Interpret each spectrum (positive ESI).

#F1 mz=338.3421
strong (>30%): 321.315 [C22H41O+ (loss of NH3)] 338.342 [C22H44NO+ precursor]
medium (5-30%): 69.070 [C5H9+] 83.086 [C6H11+] 95.086 [C7H11+] 97.101 [C7H13+] 111.117 [C8H15+] 135.117 [C10H15+] 149.133 [C11H17+] 303.305 [C22H39+ (loss of H2O + NH3)]
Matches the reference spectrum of FA 22:1 amide: C22H43NO, ion [M+H]+. The chain is known only by its carbons and double bonds.

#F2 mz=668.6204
strong (>30%): 283.263 [C18H35O2+] 311.295 [C20H39O2+] 668.616 [C41H82NO5+ precursor]
medium (5-30%): 312.826 394.775 521.664
Composition C41H82NO5+; not identified further. Estimated probability 0.95.

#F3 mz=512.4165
strong (>30%): 89.060 [C4H9O2+] 133.086 [C6H13O3+] 177.112 [C8H17O4+] 327.201 [C14H31O8+]
medium (5-30%): 57.070 [C4H9+] 59.061 71.086 [C5H11+] 85.101 [C6H13+] 104.015 129.055 [C6H9O3+]
Likely formula C26H54O8 ([M+NH4]+, ion C26H58NO8+). Estimated probability 0.94.
Chance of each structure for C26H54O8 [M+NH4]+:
- 30% Dodecylheptaglycol, CCCCCCCCCCCCOCCOCCOCCOCCOCCOCCOCCO
- 5% CCCCCCCCCCC(C)OCCOCCOCCOCCOCCOCCOCCO (in silico)
- 65% other

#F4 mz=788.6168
strong (>30%): 184.074 [C5H15NO4P+]
weak (<5%): 86.097 788.617 [C44H87NO8P+ precursor]
Likely formula C44H86NO8P ([M+H]+, ion C44H87NO8P+). Estimated probability 0.99.

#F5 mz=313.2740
strong (>30%): 57.070 [C4H9+] 313.274 [C19H37O3+ precursor]
medium (5-30%): 57.034 [C3H5O+] 71.086 [C5H11+] 85.101 [C6H13+] 104.872 110.076 135.061 156.845 196.860
Composition C19H37O3+; not identified further. Possibly formed in the source. Estimated probability 1.00.

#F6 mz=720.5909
strong (>30%): 184.074 [C5H15NO4P+]
weak (<5%): 579.534 720.587 [C40H83NO7P+ precursor]
Composition C40H83NO7P+; not identified further. Class: Glycerophospholipids. Estimated probability 0.99.

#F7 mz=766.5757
strong (>30%): 102.128 [C6H16N+] 164.008 179.983 184.073 [C5H15NO4P+] 389.306 [C25H41O3+]
medium (5-30%): 87.950 103.131 124.076 [C7H10NO+] 241.218 463.849
Level 3: PC O-36:5 | C44H80NO7P | [M+H]+.

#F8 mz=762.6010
strong (>30%): 184.074 [C5H15NO4P+]
weak (<5%): 762.600 [C42H85NO8P+ precursor]
Likely formula C42H84NO8P ([M+H]+, ion C42H85NO8P+). Estimated probability 1.00.

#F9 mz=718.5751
strong (>30%): 104.107 [C5H14NO+] 184.073 [C5H15NO4P+]
medium (5-30%): 577.519 [C37H69O4+] 700.570 718.570 [C40H81NO7P+ precursor]
weak (<5%): 68.987 199.879 311.035 362.426 685.223
Level 3: PC O-32:1 | C40H80NO7P | [M+H]+. Sum composition; the individual chains are not resolved.

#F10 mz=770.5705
strong (>30%): 184.074 [C5H15NO4P+] 629.552 [C41H73O4+]
medium (5-30%): 341.306 [C21H41O3+]
weak (<5%): 81.070 86.097 88.112 95.086 109.101 267.270
Composition C43H81NO8P+; not identified further. Estimated probability 1.00.

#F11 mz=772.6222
strong (>30%): 184.074 [C5H15NO4P+]
weak (<5%): 86.096 772.628 [C44H87NO7P+ precursor]
[M+H]+ of PC O-36:2, C44H86NO7P. Estimated probability 0.99.

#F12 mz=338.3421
strong (>30%): 321.316 [C22H41O+ (loss of NH3)] 338.342 [C22H44NO+ precursor]
medium (5-30%): 69.070 [C5H9+] 81.070 [C6H9+] 83.086 [C6H11+] 95.086 [C7H11+] 97.101 [C7H13+] 111.117 [C8H15+] 135.117 [C10H15+] 303.305 [C22H39+ (loss of H2O + NH3)]
Lipid FA 22:1 amide (C22H43NO, [M+H]+), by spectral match. The chain is known only by its carbons and double bonds.

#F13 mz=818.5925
strong (>30%): 633.583 [C41H77O4+]
medium (5-30%): 184.074 522.110
weak (<5%): 59.049 [C3H7O+] 101.923 121.137 135.145 490.483 518.438 778.126
[M+H]+ of PS 38:1, C44H84NO10P (rule-based lipid annotation).

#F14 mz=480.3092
strong (>30%): 339.289 [C21H39O3+]
medium (5-30%): 284.889
weak (<5%): 61.948 90.930 330.797 386.807
Fragments are those of a lysophosphatidylethanolamine. Mass fits LPE 18:1, C23H46NO7P, as [M+H]+.

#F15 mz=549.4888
strong (>30%): 549.487 [C35H65O4+ precursor]
medium (5-30%): 57.070 [C4H9+] 71.086 [C5H11+] 83.086 [C6H11+] 95.086 [C7H11+] 109.102 [C8H13+] 118.981 149.173 368.320 433.364
Composition C35H65O4+; not identified further. Estimated probability 0.92.

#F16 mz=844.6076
strong (>30%): 659.598 [C43H79O4+]
medium (5-30%): 558.710 659.491
weak (<5%): 81.110 438.199 746.508 814.119
phosphatidylserine; PS 40:2; C46H86NO10P; [M+H]+.

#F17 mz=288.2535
strong (>30%): 88.076 [C4H10NO+] 106.086 [C4H12NO2+]
medium (5-30%): 227.201 [C14H27O2+ (loss of C2H7NO)] 288.254 [C16H34NO3+ precursor]
weak (<5%): 70.065
[M+H]+ of C16H33NO3: Lauryl diethanolamide, CCCCCCCCCCCC(=O)N(CCO)CCO, or an isomer much like it. Estimated probability 0.99.
Chance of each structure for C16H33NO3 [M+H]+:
- 16% Lauryl diethanolamide, CCCCCCCCCCCC(=O)N(CCO)CCO
- 84% other

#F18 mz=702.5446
strong (>30%): 311.258 [C19H35O3+] 339.290 [C21H39O3+]
medium (5-30%): 135.117 [C10H15+] 364.262 [C18H39NO4P+] 392.292 [C20H43NO4P+]
weak (<5%): 59.049 83.085 97.101 109.101 121.101
Likely formula C39H76NO7P ([M+H]+, ion C39H77NO7P+). Estimated probability 0.97.

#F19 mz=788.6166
strong (>30%): 184.074 [C5H15NO4P+]
weak (<5%): 788.617 [C44H87NO8P+ precursor]
Likely formula C44H86NO8P ([M+H]+, ion C44H87NO8P+). Estimated probability 0.95.

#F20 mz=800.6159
strong (>30%): 184.073 [C5H15NO4P+]
weak (<5%): 542.330 725.132
Likely formula C45H86NO8P ([M+H]+, ion C45H87NO8P+). Estimated probability 0.93.

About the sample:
Source: Homo sapiens
Instrument: Thermo Q Exactive Orbitrap
Study design: Lipidomics of prostate cancer 22Rv1 cells comparing control with two CRISPR knockouts of THEM6, a gene linked to treatment resistance and lipid homeostasis. Each cell line was extracted in three biological replicates with three technical injections each.
Extract: butanol-methanol 1:1
Strain: 22Rv1
Material: prostate cancer cells
Genotype: THEM6 knockout 1 (CRISPR)
Run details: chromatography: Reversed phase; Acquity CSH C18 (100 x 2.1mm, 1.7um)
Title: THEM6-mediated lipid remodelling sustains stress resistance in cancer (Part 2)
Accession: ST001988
